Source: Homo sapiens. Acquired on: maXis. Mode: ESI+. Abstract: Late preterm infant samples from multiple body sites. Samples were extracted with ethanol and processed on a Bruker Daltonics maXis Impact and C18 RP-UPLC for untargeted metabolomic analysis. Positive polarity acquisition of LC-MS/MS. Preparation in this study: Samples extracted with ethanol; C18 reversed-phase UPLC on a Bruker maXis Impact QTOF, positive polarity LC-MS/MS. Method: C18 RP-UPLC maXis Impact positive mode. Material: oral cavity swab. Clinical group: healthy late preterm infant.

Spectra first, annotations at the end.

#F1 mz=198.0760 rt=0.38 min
m/z 83.037:9;111.031:20;125.048:6;126.055:100 C6H8NO2+;127.058:5;137.058:6 C8H9O2+;152.071:16 C8H10NO2+;198.076:35 precursor.
#F2 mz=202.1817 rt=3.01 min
m/z 95.086:5 C7H11+;99.082:17 C6H11O+;107.089:6;128.953:7;132.960:6;143.108:100 C8H15O2+;144.111:11;153.958:6.
#F3 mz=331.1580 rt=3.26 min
m/z 91.055:5 C7H7+;105.035:25 C7H5O+;119.051:4 C8H7O+;137.061:24 C8H9O2+;145.053:4;149.061:100 C9H9O2+;150.066:8;151.077:11 C9H11O2+;157.068:4;161.061:6 C10H9O2+;163.077:5 C10H11O2+;167.088:5;189.094:8;195.082:8 C14H11O+;221.098:4;225.095:8;227.108:5 C15H15O2+;253.087:6 C16H13O3+;253.124:6 C17H17O2+;255.107:6;269.083:4 C16H13O4+;285.117:7.
#F4 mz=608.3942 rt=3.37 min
m/z 87.046:7 C4H7O2+;89.062:59;131.073:7;133.088:100;134.092:7;175.097:5 C8H15O4+;177.114:54;178.118:5;221.142:11;265.167:6;267.160:84 C15H23O4+;268.163:8;309.195:3;365.143:14;397.119:3;591.366:21 C26H55O14+;592.367:8;608.394:10.
#F5 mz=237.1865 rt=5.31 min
m/z 77.041:4;91.054:4 C7H7+;95.050:9 C6H7O+;105.034:100 C7H5O+;105.070:10 C8H9+;106.038:4;121.102:4;123.118:3;131.086:3;133.103:6 C10H13+;151.111:5 C10H15O+;163.078:25;197.013:5;215.023:4.
#F6 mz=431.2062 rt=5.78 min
m/z 69.036:3;105.035:3;105.070:3;107.085:22 C8H11+;111.043:6 C6H7O2+;119.059:4;119.085:100 C9H11+;120.090:8;129.056:8 C6H9O3+;133.064:27 C9H9O+;135.081:86 C9H11O+;136.083:5;147.067:3;149.061:4;233.080:3;281.139:3;429.282:4.
#F7 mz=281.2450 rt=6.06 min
m/z 67.053:14 C5H7+;79.054:15 C6H7+;81.070:47 C6H9+;83.086:26 C6H11+;91.055:14 C7H7+;93.071:16 C7H9+;95.085:100 C7H11+;97.099:16;105.033:35;105.069:39 C8H9+;107.084:18 C8H11+;109.101:42 C8H13+;119.084:38 C9H11+;121.101:22 C9H13+;123.117:25 C9H15+;133.101:34 C10H13+;135.115:28 C10H15+;147.116:30 C11H15+;161.132:14;165.125:14;197.011:20;215.021:35.

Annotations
F1 (198.0760): Best ion formula, uncertain: C9H12NO4+.
F2 (202.1817): Ion C11H24NO2+, likely [M]+ of C11H24NO2; structure open. Likely class: Organonitrogen compounds. (p = 0.90).
Structure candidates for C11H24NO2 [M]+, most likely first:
Hexanoylcholine, CCCCCC(=O)OCC[N+](C)(C)C 0.51
none of these 0.49
F3 (331.1580): Ion C19H23O5+, likely [M+H]+ of C19H22O5; structure open.
F4 (608.3942): Composition C26H58NO14+; not identified further. Likely class: Organooxygen compounds. (p = 1.00)
F5 (237.1865): Ion C15H25O2+, likely [M+H]+ of C15H24O2; structure open. (p = 0.93)
F6 (431.2062): Best ion formula, uncertain: C24H31O7+.
F7 (281.2450): [M+H]+ of C18H32O2. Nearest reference: FA 18:2; the fit is partial. Compound class: fatty acid.
